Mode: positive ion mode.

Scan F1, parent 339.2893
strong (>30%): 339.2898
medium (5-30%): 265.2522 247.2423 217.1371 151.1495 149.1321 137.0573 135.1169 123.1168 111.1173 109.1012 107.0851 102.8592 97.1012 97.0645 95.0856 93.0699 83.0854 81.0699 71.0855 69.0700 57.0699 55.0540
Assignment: Ion formula C21H39O3+; adduct and structure open. Likely class: Glycerolipids. May be an in-source fragment. Confidence 1.00. RT 3.4 min. Energy setting: 30.
Peak formulas, by exact mass: 339.2898 C21H39O3+ (precursor); 265.2522 C18H33O+ (loss of C3H6O2); 247.2423 C18H31+ (loss of C3H8O3); 149.1321 C11H17+; 135.1169 C10H15+; 123.1168 C9H15+; 111.1173 C8H15+; 109.1012 C8H13+; 107.0851 C8H11+; 97.1012 C7H13+; 97.0645 C6H9O+; 95.0856 C7H11+; 93.0699 C7H9+; 83.0854 C6H11+; 81.0699 C6H9+; 71.0855 C5H11+; 69.0700 C5H9+; 57.0699 C4H9+; 55.0540 C4H7+

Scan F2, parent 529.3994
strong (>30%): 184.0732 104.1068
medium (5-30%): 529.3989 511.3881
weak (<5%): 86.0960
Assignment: Precursor ion composition C32H53N2O4+; no structure assigned. RT 3.4 min. Energy setting: 30.
Peak formulas, by exact mass: 529.3989 C32H53N2O4+ (precursor); 511.3881 C32H51N2O3+ (loss of H2O); 184.0732 C9H12O4+•; 104.1068 C5H14NO+; 86.0960 C5H12N+

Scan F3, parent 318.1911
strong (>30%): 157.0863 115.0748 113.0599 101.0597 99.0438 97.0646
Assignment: Ion C15H28NO6+, likely [M+NH4]+ of C15H24O6; structure open. Confidence 0.91. RT 3.4 min. Energy setting: 30.
Peak formulas, by exact mass: 157.0863 C8H13O3+; 115.0748 C6H11O2+; 113.0599 C6H9O2+; 101.0597 C5H9O2+; 99.0438 C5H7O2+; 97.0646 C6H9O+

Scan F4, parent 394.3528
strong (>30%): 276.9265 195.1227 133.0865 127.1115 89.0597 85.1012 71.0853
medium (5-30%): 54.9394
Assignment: Ion C21H48NO5+, likely [M+NH4]+ of C21H44O5; structure open. Confidence 0.92. RT 3.4 min. Energy setting: 30.
Peak formulas, by exact mass: 195.1227 C8H19O5+; 127.1115 C8H15O+; 85.1012 C6H13+; 71.0853 C5H11+
Ranked candidates for C21H44O5 [M+NH4]+: 2-[2-[2-(2-tridecoxyethoxy)ethoxy]ethoxy]ethanol, CCCCCCCCCCCCCOCCOCCOCCOCCO (0.13); 2-[2-[2-(2-tridecan-7-yloxyethoxy)ethoxy]ethoxy]ethanol, CCCCCCC(CCCCCC)OCCOCCOCCOCCO (0.06); CCCCCCCCCCCC(C)OCCOCCOCCOCCO (in silico) (0.04); other (0.77)

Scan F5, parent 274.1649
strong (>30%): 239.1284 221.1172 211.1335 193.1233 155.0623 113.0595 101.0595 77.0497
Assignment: Ion C13H24NO5+, likely [M+NH4]+ of C13H20O5; structure open. Confidence 0.94. RT 3.5 min. Energy setting: 30.
Peak formulas, by exact mass: 239.1284 C13H19O4+ (loss of H2O + NH3); 221.1172 C13H17O3+ (loss of 2 H2O + NH3); 211.1335 C12H19O3+ (loss of CH5NO2); 113.0595 C6H9O2+; 101.0595 C5H9O2+

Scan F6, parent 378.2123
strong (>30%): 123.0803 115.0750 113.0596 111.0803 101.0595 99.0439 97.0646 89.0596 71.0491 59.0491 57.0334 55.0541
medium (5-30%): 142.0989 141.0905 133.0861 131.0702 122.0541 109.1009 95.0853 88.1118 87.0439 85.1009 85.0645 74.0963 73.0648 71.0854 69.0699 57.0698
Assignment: Ion formula C17H32NO8+; adduct and structure open. Confidence 0.91. RT 3.5 min. Energy setting: 30.
Peak formulas, by exact mass: 141.0905 C8H13O2+; 133.0861 C6H13O3+; 131.0702 C6H11O3+; 123.0803 C8H11O+; 115.0750 C6H11O2+; 113.0596 C6H9O2+; 111.0803 C7H11O+; 109.1009 C8H13+; 101.0595 C5H9O2+; 99.0439 C5H7O2+; 97.0646 C6H9O+; 95.0853 C7H11+; 89.0596 C4H9O2+; 87.0439 C4H7O2+; 85.1009 C6H13+; 85.0645 C5H9O+; 73.0648 C4H9O+; 71.0854 C5H11+; 71.0491 C4H7O+; 69.0699 C5H9+; 59.0491 C3H7O+; 57.0698 C4H9+; 57.0334 C3H5O+; 55.0541 C4H7+

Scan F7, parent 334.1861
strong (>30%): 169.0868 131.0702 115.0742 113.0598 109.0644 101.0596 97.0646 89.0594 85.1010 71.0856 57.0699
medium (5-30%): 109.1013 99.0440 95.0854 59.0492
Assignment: Ion formula C15H28NO7+; adduct and structure open. Confidence 0.95. RT 3.5 min. Energy setting: 30.
Peak formulas, by exact mass: 131.0702 C6H11O3+; 115.0742 C6H11O2+; 113.0598 C6H9O2+; 109.1013 C8H13+; 109.0644 C7H9O+; 101.0596 C5H9O2+; 99.0440 C5H7O2+; 97.0646 C6H9O+; 95.0854 C7H11+; 89.0594 C4H9O2+; 85.1010 C6H13+; 71.0856 C5H11+; 59.0492 C3H7O+; 57.0699 C4H9+

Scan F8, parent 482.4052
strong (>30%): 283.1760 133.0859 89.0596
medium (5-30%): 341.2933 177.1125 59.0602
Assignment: Ion C25H56NO7+, likely [M+NH4]+ of C25H52O7; structure open. Likely class: Organooxygen compounds. Confidence 0.92. RT 3.5 min. Energy setting: 30.
Ranked candidates for C25H52O7 [M+NH4]+: CCCCCCCCCCCCCOCCOCCOCCOCCOCCOCCO (0.28); CCCCCCCCCCCC(C)OCCOCCOCCOCCOCCOCCO (in silico) (0.06); other (0.66)

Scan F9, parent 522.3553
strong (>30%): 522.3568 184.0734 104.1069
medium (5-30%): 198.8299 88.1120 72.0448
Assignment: Ion formula C26H53NO7P+; adduct and structure open. Likely class: Glycerophospholipids. Confidence 0.99. RT 3.5 min. Energy setting: 30.
Peak formulas, by exact mass: 522.3568 C26H53NO7P+ (precursor); 184.0734 C5H15NO4P+; 104.1069 C5H14NO+; 88.1120 C5H14N+; 72.0448 C3H6NO+

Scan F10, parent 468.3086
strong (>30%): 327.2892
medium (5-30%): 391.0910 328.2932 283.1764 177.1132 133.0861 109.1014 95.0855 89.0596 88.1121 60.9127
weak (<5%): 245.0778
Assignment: Ion formula C22H47NO7P+; adduct and structure open. Likely class: Glycerophospholipids. Confidence 0.99. RT 3.5 min. Energy setting: 30.
Peak formulas, by exact mass: 327.2892 C20H39O3+; 245.0778 C7H18O7P+; 133.0861 C6H13O3+; 109.1014 C8H13+; 95.0855 C7H11+; 89.0596 C4H9O2+; 88.1121 C5H14N+

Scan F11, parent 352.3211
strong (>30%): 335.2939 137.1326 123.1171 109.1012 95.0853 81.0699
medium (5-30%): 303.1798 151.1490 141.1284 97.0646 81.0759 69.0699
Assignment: Ion C22H42NO2+, likely [M+NH4]+ of C22H38O2; structure open. Confidence 0.72. RT 3.5 min. Energy setting: 30.
Peak formulas, by exact mass: 335.2939 C22H39O2+ (loss of NH3); 137.1326 C10H17+; 123.1171 C9H15+; 109.1012 C8H13+; 97.0646 C6H9O+; 95.0853 C7H11+; 81.0699 C6H9+; 69.0699 C5H9+

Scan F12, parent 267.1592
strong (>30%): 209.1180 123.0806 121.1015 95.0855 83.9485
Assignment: Ion formula C15H23O4+; adduct and structure open. Confidence 0.98. RT 3.5 min. Energy setting: 30.
Peak formulas, by exact mass: 123.0806 C8H11O+; 121.1015 C9H13+; 95.0855 C7H11+

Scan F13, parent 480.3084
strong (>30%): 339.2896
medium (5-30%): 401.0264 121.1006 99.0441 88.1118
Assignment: Fragments are those of a lysophosphatidylethanolamine. Mass fits LPE 18:1, C23H46NO7P, as [M+H]+. Double-bond position and branching are not determined. RT 3.5 min. Energy setting: 30.
Peak formulas, by exact mass: 339.2896 C21H39O3+; 121.1006 C9H13+; 99.0441 C5H7O2+; 88.1118 C5H14N+

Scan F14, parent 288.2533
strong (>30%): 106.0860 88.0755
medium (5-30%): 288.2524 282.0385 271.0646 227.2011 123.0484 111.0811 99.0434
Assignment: Lauryl diethanolamide, CCCCCCCCCCCC(=O)N(CCO)CCO or a close isomer (C16H33NO3, [M+H]+). Likely class: Fatty Acyls. Confidence 0.97. RT 3.5 min. Energy setting: 30.
Peak formulas, by exact mass: 288.2524 C16H34NO3+ (precursor); 227.2011 C14H27O2+ (loss of C2H7NO); 111.0811 C7H11O+; 106.0860 C4H12NO2+; 99.0434 C5H7O2+; 88.0755 C4H10NO+
Ranked candidates for C16H33NO3 [M+H]+: Lauryl diethanolamide, CCCCCCCCCCCC(=O)N(CCO)CCO (0.16); other (0.84)

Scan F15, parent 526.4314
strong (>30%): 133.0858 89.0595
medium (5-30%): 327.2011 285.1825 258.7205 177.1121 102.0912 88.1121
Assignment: Ion formula C27H60NO8+; adduct and structure open. Likely class: Organooxygen compounds. Confidence 0.99. RT 3.5 min. Energy setting: 30.
Peak formulas, by exact mass: 327.2011 C14H31O8+

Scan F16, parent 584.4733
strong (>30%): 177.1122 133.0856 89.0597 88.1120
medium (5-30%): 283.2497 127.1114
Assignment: Ion formula C30H66NO9+; adduct and structure open. Confidence 0.97. RT 3.5 min. Energy setting: 30.
Peak formulas, by exact mass: 177.1122 C8H17O4+; 133.0856 C6H13O3+; 127.1114 C8H15O+; 89.0597 C4H9O2+

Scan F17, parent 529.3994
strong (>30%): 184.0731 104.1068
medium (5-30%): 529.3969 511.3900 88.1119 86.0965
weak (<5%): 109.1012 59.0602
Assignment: Precursor ion composition C32H53N2O4+; no structure assigned. RT 3.5 min. Energy setting: 30.
Peak formulas, by exact mass: 529.3969 C32H53N2O4+ (precursor); 511.3900 C32H51N2O3+ (loss of H2O); 184.0731 C9H12O4+•; 104.1068 C5H14NO+; 88.1119 C5H14N+; 86.0965 C5H12N+; 59.0602 C2H7N2+

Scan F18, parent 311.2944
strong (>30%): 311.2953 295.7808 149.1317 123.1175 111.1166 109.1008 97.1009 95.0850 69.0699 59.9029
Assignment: Ion formula C20H39O2+; adduct and structure open. Confidence 0.98. RT 3.5 min. Energy setting: 30.
Peak formulas, by exact mass: 311.2953 C20H39O2+ (precursor); 149.1317 C11H17+; 123.1175 C9H15+; 111.1166 C8H15+; 109.1008 C8H13+; 97.1009 C7H13+; 95.0850 C7H11+; 69.0699 C5H9+

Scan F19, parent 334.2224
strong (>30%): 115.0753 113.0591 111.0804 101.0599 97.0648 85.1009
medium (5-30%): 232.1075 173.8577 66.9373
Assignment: Ion formula C16H32NO6+; adduct and structure open. Confidence 0.92. RT 3.6 min. Energy setting: 30.
Peak formulas, by exact mass: 115.0753 C6H11O2+; 113.0591 C6H9O2+; 111.0804 C7H11O+; 101.0599 C5H9O2+; 97.0648 C6H9O+; 85.1009 C6H13+

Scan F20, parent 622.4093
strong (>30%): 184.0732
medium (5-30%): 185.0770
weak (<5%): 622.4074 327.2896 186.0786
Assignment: Ion C31H61NO9P+, likely [M]+ of C31H61NO9P; structure open. Likely class: Glycerophospholipids. Confidence 0.91. RT 3.6 min. Energy setting: 30.
Peak formulas, by exact mass: 622.4074 C31H61NO9P+ (precursor); 184.0732 C5H15NO4P+

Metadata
Source: Caenorhabditis elegans
MS platform: Thermo Orbitrap ID-X Tribrid
Study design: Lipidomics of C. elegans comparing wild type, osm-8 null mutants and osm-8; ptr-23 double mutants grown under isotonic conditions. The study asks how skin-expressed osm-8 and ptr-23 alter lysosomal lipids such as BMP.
Sample metadata: method: positive mode lipidomics, C18; material: whole worms (day 1 adults); genotype: osm-8(dr170) mutant; medium: NGM plates with OP50, 51 mM NaCl; time: day 1 adult
Project: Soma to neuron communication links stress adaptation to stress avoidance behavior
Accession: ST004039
